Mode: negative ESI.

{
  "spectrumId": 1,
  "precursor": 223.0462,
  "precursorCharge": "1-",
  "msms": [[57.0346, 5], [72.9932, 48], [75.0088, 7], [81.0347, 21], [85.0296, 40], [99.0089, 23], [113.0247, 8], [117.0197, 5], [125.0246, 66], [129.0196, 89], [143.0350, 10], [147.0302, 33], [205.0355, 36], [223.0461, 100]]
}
C7H11O8-; most likely C7H12O8 as [M-H]-. No structure assigned. Estimated probability 0.92. Energy setting: 27.5.
Peaks: 223.0461: precursor; 205.0355: C7H9O7- loss of H2O; 147.0302: C5H7O5- loss of C2H4O3; 143.0350: C6H7O4- loss of CH4O4; 129.0196: C5H5O4- loss of C2H6O4; 125.0246: C6H5O3- loss of CH6O5; 117.0197: C4H5O4- loss of C3H6O4; 113.0247: C5H5O3- loss of C2H6O5; 99.0089: C4H3O3- loss of C3H8O5; 85.0296: C4H5O2- loss of C3H6O6; 81.0347: C5H5O- loss of C2H6O7; 75.0088: C2H3O3- loss of C5H8O5; 72.9932: C2HO3- loss of C5H10O5; 57.0346: C3H5O- loss of C4H6O7
Possible structures for C7H12O8 [M-H]- (probability): 2,3,5-trihydroxy-4-methoxyhexanedioic acid, COC(C(O)C(=O)O)C(O)C(O)C(=O)O: 0.40; 2,3,5,6-tetrahydroxyheptanedioic acid, O=C(O)C(O)C(O)CC(O)C(O)C(=O)O: 0.05; 2,3,4,5-tetrahydroxy-3-methylhexanedioic acid, CC(O)(C(O)C(=O)O)C(O)C(O)C(=O)O: 0.04; 2,3,4,5-tetrahydroxy-2-methylhexanedioic acid, CC(O)(C(=O)O)C(O)C(O)C(O)C(=O)O: 0.03; not listed: 0.48

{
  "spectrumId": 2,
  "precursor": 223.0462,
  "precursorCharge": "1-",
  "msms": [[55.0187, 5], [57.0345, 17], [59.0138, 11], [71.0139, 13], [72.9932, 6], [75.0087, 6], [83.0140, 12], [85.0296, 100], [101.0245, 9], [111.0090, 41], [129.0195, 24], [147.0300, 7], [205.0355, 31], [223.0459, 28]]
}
C7H11O8-; most likely C7H12O8 as [M-H]-. No structure assigned. Estimated probability 1.00. Energy setting: 27.5.
Peaks: 223.0459: precursor; 205.0355: C7H9O7- loss of H2O; 147.0300: C5H7O5- loss of C2H4O3; 129.0195: C5H5O4- loss of C2H6O4; 111.0090: C5H3O3- loss of C2H8O5; 101.0245: C4H5O3- loss of C3H6O5; 85.0296: C4H5O2- loss of C3H6O6; 83.0140: C4H3O2- loss of C3H8O6; 75.0087: C2H3O3- loss of C5H8O5; 72.9932: C2HO3- loss of C5H10O5; 71.0139: C3H3O2- loss of C4H8O6; 59.0138: C2H3O2- loss of C5H8O6; 57.0345: C3H5O- loss of C4H6O7; 55.0187: C3H3O- loss of C4H8O7
Possible structures for C7H12O8 [M-H]- (probability): 2,3,5-trihydroxy-4-methoxyhexanedioic acid, COC(C(O)C(=O)O)C(O)C(O)C(=O)O: 0.40; 2,3,5,6-tetrahydroxyheptanedioic acid, O=C(O)C(O)C(O)CC(O)C(O)C(=O)O: 0.05; 2,3,4,5-tetrahydroxy-3-methylhexanedioic acid, CC(O)(C(O)C(=O)O)C(O)C(O)C(=O)O: 0.04; 2,3,4,5-tetrahydroxy-2-methylhexanedioic acid, CC(O)(C(=O)O)C(O)C(O)C(O)C(=O)O: 0.03; not listed: 0.48

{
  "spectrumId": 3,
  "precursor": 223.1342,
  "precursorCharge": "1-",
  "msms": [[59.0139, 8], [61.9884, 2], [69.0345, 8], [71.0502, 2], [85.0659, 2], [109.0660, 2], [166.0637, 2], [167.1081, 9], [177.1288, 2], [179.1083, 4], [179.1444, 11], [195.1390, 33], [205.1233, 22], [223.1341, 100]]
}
Ion formula C13H19O3-; adduct and structure open. Likely class: Fatty Acyls. Estimated probability 1.00. Energy setting: 27.5.
Peaks: 223.1341: precursor; 205.1233: C13H17O2- loss of H2O; 195.1390: C12H19O2- loss of CO; 179.1444: C12H19O- loss of CO2; 179.1083: C11H15O2- loss of C2H4O; 177.1288: C12H17O- loss of CH2O2; 167.1081: C10H15O2- loss of C3H4O; 109.0660: C7H9O- loss of C6H10O2; 85.0659: C5H9O- loss of C8H10O2; 71.0502: C4H7O- loss of C9H12O2; 69.0345: C4H5O- loss of C9H14O2; 59.0139: C2H3O2- loss of C11H16O

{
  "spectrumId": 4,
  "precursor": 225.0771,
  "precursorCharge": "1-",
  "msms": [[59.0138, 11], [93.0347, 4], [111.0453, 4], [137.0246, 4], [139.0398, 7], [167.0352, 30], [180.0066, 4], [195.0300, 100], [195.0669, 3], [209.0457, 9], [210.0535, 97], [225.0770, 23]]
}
Ion formula C11H13O5-; adduct and structure open. Estimated probability 1.00. Energy setting: 27.5.
Peaks: 225.0770: precursor; 210.0535: C10H10O5-•; 209.0457: C10H9O5- loss of CH4; 195.0300: C9H7O5- loss of C2H6; 167.0352: C8H7O4- loss of C3H6O; 139.0398: C7H7O3- loss of C4H6O2; 111.0453: C6H7O2- loss of C5H6O3; 59.0138: C2H3O2- loss of C9H10O3

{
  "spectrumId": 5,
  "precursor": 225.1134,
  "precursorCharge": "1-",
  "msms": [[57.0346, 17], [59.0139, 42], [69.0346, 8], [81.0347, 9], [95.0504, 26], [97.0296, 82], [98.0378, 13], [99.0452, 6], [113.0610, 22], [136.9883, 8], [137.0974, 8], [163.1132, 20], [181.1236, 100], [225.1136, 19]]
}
Ion formula C12H17O4-; adduct and structure open. Estimated probability 1.00. Energy setting: 27.5.
Peaks: 225.1136: precursor; 181.1236: C11H17O2- loss of CO2; 163.1132: C11H15O- loss of CH2O3; 137.0974: C9H13O- loss of C3H4O3; 113.0610: C6H9O2- loss of C6H8O2; 99.0452: C5H7O2- loss of C7H10O2; 97.0296: C5H5O2- loss of C7H12O2; 95.0504: C6H7O- loss of C6H10O3; 81.0347: C5H5O- loss of C7H12O3; 69.0346: C4H5O- loss of C8H12O3; 59.0139: C2H3O2- loss of C10H14O2; 57.0346: C3H5O- loss of C9H12O3

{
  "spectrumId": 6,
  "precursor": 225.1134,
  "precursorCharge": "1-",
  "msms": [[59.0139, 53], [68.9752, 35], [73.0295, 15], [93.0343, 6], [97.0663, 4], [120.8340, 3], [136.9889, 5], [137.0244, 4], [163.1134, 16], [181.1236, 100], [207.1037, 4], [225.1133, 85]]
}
Ion formula C12H17O4-; adduct and structure open. Estimated probability 1.00. Energy setting: 27.5.
Peaks: 225.1133: precursor; 207.1037: C12H15O3- loss of H2O; 181.1236: C11H17O2- loss of CO2; 163.1134: C11H15O- loss of CH2O3; 137.0244: C7H5O3- loss of C5H12O; 93.0343: C6H5O- loss of C6H12O3; 73.0295: C3H5O2- loss of C9H12O2; 59.0139: C2H3O2- loss of C10H14O2

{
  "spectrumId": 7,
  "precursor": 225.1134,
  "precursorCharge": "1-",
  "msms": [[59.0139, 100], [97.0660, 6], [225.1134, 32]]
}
Ion formula C12H17O4-; adduct and structure open. Estimated probability 1.00. Energy setting: 27.5.
Peaks: 225.1134: precursor; 97.0660: C6H9O- loss of C6H8O3; 59.0139: C2H3O2- loss of C10H14O2

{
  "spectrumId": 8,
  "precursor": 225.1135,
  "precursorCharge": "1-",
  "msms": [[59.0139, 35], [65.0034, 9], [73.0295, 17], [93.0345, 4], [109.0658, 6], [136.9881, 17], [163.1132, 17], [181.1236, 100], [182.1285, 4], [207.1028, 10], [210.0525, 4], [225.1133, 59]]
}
Ion formula C12H17O4-; adduct and structure open. Estimated probability 1.00. Energy setting: 27.5.
Peaks: 225.1133: precursor; 207.1028: C12H15O3- loss of H2O; 181.1236: C11H17O2- loss of CO2; 163.1132: C11H15O- loss of CH2O3; 109.0658: C7H9O- loss of C5H8O3; 93.0345: C6H5O- loss of C6H12O3; 73.0295: C3H5O2- loss of C9H12O2; 65.0034: C4HO- loss of C8H16O3; 59.0139: C2H3O2- loss of C10H14O2

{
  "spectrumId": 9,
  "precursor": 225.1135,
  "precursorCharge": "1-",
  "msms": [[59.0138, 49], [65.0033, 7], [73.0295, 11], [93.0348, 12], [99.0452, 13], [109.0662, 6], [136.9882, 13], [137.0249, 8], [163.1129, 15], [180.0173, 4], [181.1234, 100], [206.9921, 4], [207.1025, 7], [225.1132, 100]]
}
Ion formula C12H17O4-; adduct and structure open. Estimated probability 1.00. Energy setting: 27.5.
Peaks: 225.1132: precursor; 207.1025: C12H15O3- loss of H2O; 181.1234: C11H17O2- loss of CO2; 163.1129: C11H15O- loss of CH2O3; 137.0249: C7H5O3- loss of C5H12O; 109.0662: C7H9O- loss of C5H8O3; 99.0452: C5H7O2- loss of C7H10O2; 93.0348: C6H5O- loss of C6H12O3; 73.0295: C3H5O2- loss of C9H12O2; 65.0033: C4HO- loss of C8H16O3; 59.0138: C2H3O2- loss of C10H14O2

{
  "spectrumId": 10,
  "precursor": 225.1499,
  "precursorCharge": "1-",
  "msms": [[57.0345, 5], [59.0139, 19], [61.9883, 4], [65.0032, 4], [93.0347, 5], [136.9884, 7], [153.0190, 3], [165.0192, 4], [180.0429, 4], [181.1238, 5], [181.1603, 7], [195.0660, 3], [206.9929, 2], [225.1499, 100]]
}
Ion formula C13H21O3-; adduct and structure open. Estimated probability 0.99. Energy setting: 27.5.
Peaks: 225.1499: precursor; 181.1603: C12H21O- loss of CO2; 181.1238: C11H17O2- loss of C2H4O; 93.0347: C6H5O- loss of C7H16O2; 65.0032: C4HO- loss of C9H20O2; 59.0139: C2H3O2- loss of C11H18O; 57.0345: C3H5O- loss of C10H16O2

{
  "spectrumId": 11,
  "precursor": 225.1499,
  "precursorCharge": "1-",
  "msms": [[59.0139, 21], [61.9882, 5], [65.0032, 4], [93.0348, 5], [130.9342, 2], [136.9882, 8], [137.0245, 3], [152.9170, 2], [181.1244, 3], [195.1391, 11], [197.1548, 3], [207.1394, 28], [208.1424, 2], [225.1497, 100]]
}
Ion formula C13H21O3-; adduct and structure open. Estimated probability 1.00. Energy setting: 27.5.
Peaks: 225.1497: precursor; 207.1394: C13H19O2- loss of H2O; 197.1548: C12H21O2- loss of CO; 195.1391: C12H19O2- loss of CH2O; 181.1244: C11H17O2- loss of C2H4O; 93.0348: C6H5O- loss of C7H16O2; 65.0032: C4HO- loss of C9H20O2; 59.0139: C2H3O2- loss of C11H18O

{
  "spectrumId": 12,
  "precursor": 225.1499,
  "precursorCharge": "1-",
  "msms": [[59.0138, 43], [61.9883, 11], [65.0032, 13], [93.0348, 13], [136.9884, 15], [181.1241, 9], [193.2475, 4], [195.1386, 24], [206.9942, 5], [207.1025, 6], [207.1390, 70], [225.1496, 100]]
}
Ion formula C13H21O3-; adduct and structure open. Estimated probability 1.00. Energy setting: 27.5.
Peaks: 225.1496: precursor; 207.1390: C13H19O2- loss of H2O; 195.1386: C12H19O2- loss of CH2O; 181.1241: C11H17O2- loss of C2H4O; 93.0348: C6H5O- loss of C7H16O2; 65.0032: C4HO- loss of C9H20O2; 59.0138: C2H3O2- loss of C11H18O

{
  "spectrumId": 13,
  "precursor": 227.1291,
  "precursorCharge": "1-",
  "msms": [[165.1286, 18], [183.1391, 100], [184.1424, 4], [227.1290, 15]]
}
Ion formula C12H19O4-; adduct and structure open. Likely class: Fatty Acyls. Estimated probability 1.00. Energy setting: 27.5.
Peaks: 227.1290: precursor; 183.1391: C11H19O2- loss of CO2; 165.1286: C11H17O- loss of CH2O3

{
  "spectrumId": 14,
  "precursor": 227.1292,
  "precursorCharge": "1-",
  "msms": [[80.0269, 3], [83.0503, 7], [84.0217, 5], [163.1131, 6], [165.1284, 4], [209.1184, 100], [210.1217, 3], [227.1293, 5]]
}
Ion formula C12H19O4-; adduct and structure open. Estimated probability 1.00. Energy setting: 27.5.
Peaks: 227.1293: precursor; 209.1184: C12H17O3- loss of H2O; 165.1284: C11H17O- loss of CH2O3; 163.1131: C11H15O- loss of CH2O2 + H2O; 83.0503: C5H7O- loss of C7H12O3

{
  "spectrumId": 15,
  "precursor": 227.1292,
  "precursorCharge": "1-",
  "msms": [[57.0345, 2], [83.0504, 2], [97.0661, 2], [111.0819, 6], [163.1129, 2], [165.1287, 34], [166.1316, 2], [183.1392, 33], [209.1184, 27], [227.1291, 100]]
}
Ion formula C12H19O4-; adduct and structure open. Estimated probability 1.00. Energy setting: 27.5.
Peaks: 227.1291: precursor; 209.1184: C12H17O3- loss of H2O; 183.1392: C11H19O2- loss of CO2; 165.1287: C11H17O- loss of CH2O3; 163.1129: C11H15O- loss of CH2O2 + H2O; 111.0819: C7H11O- loss of C5H8O3; 97.0661: C6H9O- loss of C6H10O3; 83.0504: C5H7O- loss of C7H12O3; 57.0345: C3H5O- loss of C9H14O3

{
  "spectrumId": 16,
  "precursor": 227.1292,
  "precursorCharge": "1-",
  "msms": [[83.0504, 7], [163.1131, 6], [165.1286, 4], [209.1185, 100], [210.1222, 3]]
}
Ion formula C12H19O4-; adduct and structure open. Estimated probability 1.00. Energy setting: 27.5.
Peaks: 209.1185: C12H17O3- loss of H2O; 165.1286: C11H17O- loss of CH2O3; 163.1131: C11H15O- loss of CH2O2 + H2O; 83.0504: C5H7O- loss of C7H12O3

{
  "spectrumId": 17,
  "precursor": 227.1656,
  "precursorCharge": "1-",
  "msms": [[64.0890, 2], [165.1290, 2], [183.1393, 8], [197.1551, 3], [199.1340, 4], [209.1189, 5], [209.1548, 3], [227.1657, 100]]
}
C13H23O3-; most likely C13H24O3 as [M-H]-. No structure assigned. Estimated probability 0.91. Energy setting: 27.5.
Peaks: 227.1657: precursor; 209.1548: C13H21O2- loss of H2O; 199.1340: C11H19O3- loss of C2H4; 197.1551: C12H21O2- loss of CH2O; 183.1393: C11H19O2- loss of C2H4O; 165.1290: C11H17O- loss of C2H6O2

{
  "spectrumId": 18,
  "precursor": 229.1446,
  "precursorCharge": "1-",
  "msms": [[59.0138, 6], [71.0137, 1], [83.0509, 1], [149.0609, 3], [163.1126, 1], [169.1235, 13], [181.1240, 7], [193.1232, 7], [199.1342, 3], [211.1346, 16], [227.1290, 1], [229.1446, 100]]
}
Ion formula C12H21O4-; adduct and structure open. Estimated probability 1.00. Energy setting: 27.5.
Peaks: 229.1446: precursor; 211.1346: C12H19O3- loss of H2O; 199.1342: C11H19O3- loss of CH2O; 193.1232: C12H17O2- loss of 2 H2O; 181.1240: C11H17O2- loss of CH4O2; 169.1235: C10H17O2- loss of C2H4O2; 163.1126: C11H15O- loss of CH6O3; 149.0609: C9H9O2- loss of C3H12O2; 83.0509: C5H7O- loss of C7H14O3; 71.0137: C3H3O2- loss of C9H18O2; 59.0138: C2H3O2- loss of C10H18O2

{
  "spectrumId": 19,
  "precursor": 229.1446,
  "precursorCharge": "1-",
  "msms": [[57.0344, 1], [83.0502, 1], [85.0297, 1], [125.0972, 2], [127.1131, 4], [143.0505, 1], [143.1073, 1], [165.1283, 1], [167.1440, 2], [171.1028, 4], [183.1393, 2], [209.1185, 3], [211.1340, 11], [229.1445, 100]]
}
Ion formula C12H21O4-; adduct and structure open. Estimated probability 1.00. Energy setting: 27.5.
Peaks: 229.1445: precursor; 211.1340: C12H19O3- loss of H2O; 183.1393: C11H19O2- loss of CH2O2; 171.1028: C9H15O3- loss of C3H6O; 167.1440: C11H19O- loss of CH2O3; 165.1283: C11H17O- loss of CH2O2 + H2O; 143.1073: C8H15O2- loss of C4H6O2; 127.1131: C8H15O- loss of C4H6O3; 125.0972: C8H13O- loss of C4H8O3; 85.0297: C4H5O2- loss of C8H16O2; 83.0502: C5H7O- loss of C7H14O3; 57.0344: C3H5O- loss of C9H16O3

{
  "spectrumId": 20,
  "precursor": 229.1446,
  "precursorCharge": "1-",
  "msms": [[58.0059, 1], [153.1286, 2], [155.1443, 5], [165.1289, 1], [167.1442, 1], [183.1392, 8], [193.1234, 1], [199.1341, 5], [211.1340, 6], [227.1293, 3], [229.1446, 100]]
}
Ion formula C12H21O4-; adduct and structure open. Estimated probability 1.00. Energy setting: 27.5.
Peaks: 229.1446: precursor; 211.1340: C12H19O3- loss of H2O; 199.1341: C11H19O3- loss of CH2O; 193.1234: C12H17O2- loss of 2 H2O; 183.1392: C11H19O2- loss of CH2O2; 167.1442: C11H19O- loss of CH2O3; 165.1289: C11H17O- loss of CH2O2 + H2O; 155.1443: C10H19O- loss of C2H2O3; 153.1286: C10H17O- loss of C2H4O3

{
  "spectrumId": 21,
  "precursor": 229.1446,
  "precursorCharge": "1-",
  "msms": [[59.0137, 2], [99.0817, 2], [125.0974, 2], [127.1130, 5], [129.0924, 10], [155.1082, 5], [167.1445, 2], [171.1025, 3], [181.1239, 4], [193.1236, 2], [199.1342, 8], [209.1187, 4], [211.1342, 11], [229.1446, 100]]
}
Ion formula C12H21O4-; adduct and structure open. Likely class: Hydroxy acids and derivatives. Estimated probability 1.00. Energy setting: 27.5.
Peaks: 229.1446: precursor; 211.1342: C12H19O3- loss of H2O; 199.1342: C11H19O3- loss of CH2O; 193.1236: C12H17O2- loss of 2 H2O; 181.1239: C11H17O2- loss of CH4O2; 171.1025: C9H15O3- loss of C3H6O; 167.1445: C11H19O- loss of CH2O3; 155.1082: C9H15O2- loss of C3H6O2; 129.0924: C7H13O2- loss of C5H8O2; 127.1130: C8H15O- loss of C4H6O3; 125.0974: C8H13O- loss of C4H8O3; 99.0817: C6H11O- loss of C6H10O3; 59.0137: C2H3O2- loss of C10H18O2

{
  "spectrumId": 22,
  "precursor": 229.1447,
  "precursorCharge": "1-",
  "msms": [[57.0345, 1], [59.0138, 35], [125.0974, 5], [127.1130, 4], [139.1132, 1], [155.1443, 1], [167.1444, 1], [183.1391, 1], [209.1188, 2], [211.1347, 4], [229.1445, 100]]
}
Ion formula C12H21O4-; adduct and structure open. Estimated probability 1.00. Energy setting: 27.5.
Peaks: 229.1445: precursor; 211.1347: C12H19O3- loss of H2O; 127.1130: C8H15O- loss of C4H6O3; 125.0974: C8H13O- loss of C4H8O3; 59.0138: C2H3O2- loss of C10H18O2; 57.0345: C3H5O- loss of C9H16O3

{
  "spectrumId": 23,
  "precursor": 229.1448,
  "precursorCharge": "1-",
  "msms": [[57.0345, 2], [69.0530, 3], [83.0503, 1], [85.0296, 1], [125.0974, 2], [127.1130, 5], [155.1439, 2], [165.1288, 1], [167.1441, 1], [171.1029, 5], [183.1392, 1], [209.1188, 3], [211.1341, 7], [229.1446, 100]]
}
Ion formula C12H21O4-; adduct and structure open. Estimated probability 1.00. Energy setting: 27.5.
Peaks: 229.1446: precursor; 211.1341: C12H19O3- loss of H2O; 183.1392: C11H19O2- loss of CH2O2; 171.1029: C9H15O3- loss of C3H6O; 167.1441: C11H19O- loss of CH2O3; 165.1288: C11H17O- loss of CH2O2 + H2O; 155.1439: C10H19O- loss of C2H2O3; 127.1130: C8H15O- loss of C4H6O3; 125.0974: C8H13O- loss of C4H8O3; 85.0296: C4H5O2- loss of C8H16O2; 83.0503: C5H7O- loss of C7H14O3; 57.0345: C3H5O- loss of C9H16O3

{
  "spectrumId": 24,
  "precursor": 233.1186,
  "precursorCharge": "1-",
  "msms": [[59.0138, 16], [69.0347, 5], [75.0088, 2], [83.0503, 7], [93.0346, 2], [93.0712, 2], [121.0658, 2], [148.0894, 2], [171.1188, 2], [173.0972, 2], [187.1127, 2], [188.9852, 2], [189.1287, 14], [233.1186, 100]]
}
Ion formula C14H17O3-; adduct and structure open. Estimated probability 0.99. Energy setting: 27.5.
Peaks: 233.1186: precursor; 189.1287: C13H17O- loss of CO2; 187.1127: C13H15O- loss of CH2O2; 173.0972: C12H13O- loss of C2H4O2; 171.1188: C13H15- loss of CH2O3; 148.0894: C10H12O-•; 121.0658: C8H9O- loss of C6H8O2; 93.0712: C7H9- loss of C7H8O3; 93.0346: C6H5O- loss of C8H12O2; 83.0503: C5H7O- loss of C9H10O2; 75.0088: C2H3O3- loss of C12H14; 69.0347: C4H5O- loss of C10H12O2; 59.0138: C2H3O2- loss of C12H14O

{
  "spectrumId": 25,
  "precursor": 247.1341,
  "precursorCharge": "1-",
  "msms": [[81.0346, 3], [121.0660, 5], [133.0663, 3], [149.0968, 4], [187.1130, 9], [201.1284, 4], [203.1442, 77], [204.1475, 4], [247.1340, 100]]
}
Ion formula C15H19O3-; adduct and structure open. Likely class: Prenol lipids. Estimated probability 1.00. Energy setting: 27.5.
Peaks: 247.1340: precursor; 203.1442: C14H19O- loss of CO2; 201.1284: C14H17O- loss of CH2O2; 187.1130: C13H15O- loss of C2H4O2; 149.0968: C10H13O- loss of C5H6O2; 121.0660: C8H9O- loss of C7H10O2

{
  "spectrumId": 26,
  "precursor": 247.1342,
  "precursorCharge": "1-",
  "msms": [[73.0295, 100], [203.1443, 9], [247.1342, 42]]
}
Ion formula C15H19O3-; adduct and structure open. Estimated probability 1.00. Energy setting: 27.5.
Peaks: 247.1342: precursor; 203.1443: C14H19O- loss of CO2; 73.0295: C3H5O2- loss of C12H14O

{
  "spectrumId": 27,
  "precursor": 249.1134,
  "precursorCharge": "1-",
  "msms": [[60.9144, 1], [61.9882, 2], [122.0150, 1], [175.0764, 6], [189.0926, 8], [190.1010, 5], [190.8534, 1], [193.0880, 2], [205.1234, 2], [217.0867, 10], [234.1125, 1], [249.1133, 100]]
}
Ion formula C14H17O4-; adduct and structure open. Estimated probability 1.00. Energy setting: 27.5.
Peaks: 249.1133: precursor; 217.0867: C13H13O3- loss of CH4O; 205.1234: C13H17O2- loss of CO2; 193.0880: C11H13O3- loss of C3H4O; 190.1010: C12H14O2-•; 189.0926: C12H13O2- loss of C2H4O2; 175.0764: C11H11O2- loss of C3H6O2

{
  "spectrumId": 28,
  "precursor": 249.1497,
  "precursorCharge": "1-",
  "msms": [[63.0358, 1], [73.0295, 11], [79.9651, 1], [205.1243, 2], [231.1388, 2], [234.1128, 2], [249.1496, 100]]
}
Ion formula C15H21O3-; adduct and structure open. Estimated probability 1.00. Energy setting: 27.5.
Peaks: 249.1496: precursor; 231.1388: C15H19O2- loss of H2O; 205.1243: C13H17O2- loss of C2H4O; 73.0295: C3H5O2- loss of C12H16O

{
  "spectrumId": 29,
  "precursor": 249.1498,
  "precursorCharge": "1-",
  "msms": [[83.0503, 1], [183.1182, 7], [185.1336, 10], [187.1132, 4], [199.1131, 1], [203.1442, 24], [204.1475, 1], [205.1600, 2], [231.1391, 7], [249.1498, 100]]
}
Ion formula C15H21O3-; adduct and structure open. Estimated probability 1.00. Energy setting: 27.5.
Peaks: 249.1498: precursor; 231.1391: C15H19O2- loss of H2O; 205.1600: C14H21O- loss of CO2; 203.1442: C14H19O- loss of CH2O2; 187.1132: C13H15O- loss of C2H6O2; 185.1336: C14H17- loss of CH2O2 + H2O; 183.1182: C14H15- loss of CH6O3

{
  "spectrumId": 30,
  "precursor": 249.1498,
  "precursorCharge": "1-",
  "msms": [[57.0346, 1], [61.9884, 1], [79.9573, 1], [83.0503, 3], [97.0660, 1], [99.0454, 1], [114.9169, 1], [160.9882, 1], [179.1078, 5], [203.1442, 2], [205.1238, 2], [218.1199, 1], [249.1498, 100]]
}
Ion formula C15H21O3-; adduct and structure open. Estimated probability 0.99. Energy setting: 27.5.
Peaks: 249.1498: precursor; 205.1238: C13H17O2- loss of C2H4O; 203.1442: C14H19O- loss of CH2O2; 179.1078: C11H15O2- loss of C4H6O; 99.0454: C5H7O2- loss of C10H14O; 97.0660: C6H9O- loss of C9H12O2; 83.0503: C5H7O- loss of C10H14O2; 57.0346: C3H5O- loss of C12H16O2

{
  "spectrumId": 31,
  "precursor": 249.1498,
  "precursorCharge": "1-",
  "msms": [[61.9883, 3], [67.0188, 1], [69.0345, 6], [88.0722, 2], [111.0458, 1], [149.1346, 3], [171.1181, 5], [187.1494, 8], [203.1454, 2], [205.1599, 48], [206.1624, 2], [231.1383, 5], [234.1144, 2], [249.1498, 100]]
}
Ion formula C15H21O3-; adduct and structure open. Estimated probability 1.00. Energy setting: 27.5.
Peaks: 249.1498: precursor; 205.1599: C14H21O- loss of CO2; 187.1494: C14H19- loss of CH2O3; 171.1181: C13H15- loss of C2H6O3; 149.1346: C11H17- loss of C4H4O3; 69.0345: C4H5O- loss of C11H16O2

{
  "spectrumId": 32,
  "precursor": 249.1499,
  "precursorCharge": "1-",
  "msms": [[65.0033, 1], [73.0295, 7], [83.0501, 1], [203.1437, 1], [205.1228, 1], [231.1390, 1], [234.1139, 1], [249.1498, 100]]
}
Ion formula C15H21O3-; adduct and structure open. Estimated probability 1.00. Energy setting: 27.5.
Peaks: 249.1498: precursor; 231.1390: C15H19O2- loss of H2O; 205.1228: C13H17O2- loss of C2H4O; 203.1437: C14H19O- loss of CH2O2; 83.0501: C5H7O- loss of C10H14O2; 73.0295: C3H5O2- loss of C12H16O; 65.0033: C4HO- loss of C11H20O2

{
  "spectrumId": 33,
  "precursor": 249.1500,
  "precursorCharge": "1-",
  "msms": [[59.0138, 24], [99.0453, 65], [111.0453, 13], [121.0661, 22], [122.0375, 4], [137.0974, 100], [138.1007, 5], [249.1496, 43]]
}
Ion formula C15H21O3-; adduct and structure open. Estimated probability 1.00. Energy setting: 27.5.
Peaks: 249.1496: precursor; 137.0974: C9H13O- loss of C6H8O2; 121.0661: C8H9O- loss of C7H12O2; 111.0453: C6H7O2- loss of C9H14O; 99.0453: C5H7O2- loss of C10H14O; 59.0138: C2H3O2- loss of C13H18O

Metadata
Source given for the study: Persicaria chinensis
Instrument: Q Exactive
Title: Reference metabolome of Persicaria chinensis, several tissues, redundant spectra removed
